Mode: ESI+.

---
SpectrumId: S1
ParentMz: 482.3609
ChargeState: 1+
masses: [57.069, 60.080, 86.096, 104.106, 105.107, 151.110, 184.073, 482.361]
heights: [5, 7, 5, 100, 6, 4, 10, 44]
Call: C24H52NO6P, seen as [M+H]+: LPC O-16:0. Class: ether lysophosphatidylcholine. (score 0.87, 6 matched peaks). tR 2.0 min.
Peak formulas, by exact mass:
482.361: precursor
184.073: C5H15NO4P+
104.106: C5H14NO+
86.096: C5H12N+
60.080: C3H10N+
57.069: C4H9+

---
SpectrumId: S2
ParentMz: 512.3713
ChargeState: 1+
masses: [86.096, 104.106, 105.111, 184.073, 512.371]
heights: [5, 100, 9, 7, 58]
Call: Composition C25H55NO7P+; not identified further. Class: Glycerophospholipids. tR 2.3 min.
Peak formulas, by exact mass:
512.371: precursor
184.073: C5H15NO4P+
104.106: C5H14NO+
86.096: C5H12N+

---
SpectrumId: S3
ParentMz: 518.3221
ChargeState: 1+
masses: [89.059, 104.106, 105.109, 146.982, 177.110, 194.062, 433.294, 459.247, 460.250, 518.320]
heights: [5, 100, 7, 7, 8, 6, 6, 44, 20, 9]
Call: Tentative: LPC 16:0 (C24H50NO7P, [M+Na]+). Belongs to lysophosphatidylcholine. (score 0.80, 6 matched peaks). tR 2.5 min.
Peak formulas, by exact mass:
518.320: precursor
459.247: C21H41NaO7P+
146.982: C2H5NaO4P+
104.106: C5H14NO+

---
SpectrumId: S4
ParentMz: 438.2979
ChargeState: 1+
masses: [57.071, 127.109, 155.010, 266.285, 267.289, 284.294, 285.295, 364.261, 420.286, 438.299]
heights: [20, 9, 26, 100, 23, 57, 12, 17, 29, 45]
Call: Ion C21H45NO6P+, likely [M+H]+ of C21H44NO6P; structure open. Class: Glycerophospholipids. tR 2.9 min.
Peak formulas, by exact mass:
438.299: precursor
420.286: C21H43NO5P+
364.261: C18H39NO4P+
284.294: C18H38NO+
266.285: C18H36N+
155.010: C3H8O5P+

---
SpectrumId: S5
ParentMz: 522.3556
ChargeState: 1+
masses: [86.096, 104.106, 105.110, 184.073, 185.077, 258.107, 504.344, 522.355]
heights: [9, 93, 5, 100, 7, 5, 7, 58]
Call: Lipid: LPC 18:1 (C26H52NO7P, [M+H]+). tR 3.1 min.
Peak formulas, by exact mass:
522.355: precursor
504.344: C26H51NO6P+
184.073: C5H15NO4P+
104.106: C5H14NO+
86.096: C5H12N+

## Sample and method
Organism or sample type: Tunicata
MS platform: 6545 Q-TOF LC/MS
Preparation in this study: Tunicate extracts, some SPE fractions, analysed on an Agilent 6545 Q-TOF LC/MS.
Material: tunicate
Method: Agilent 6545 Q-TOF LC/MS
Project: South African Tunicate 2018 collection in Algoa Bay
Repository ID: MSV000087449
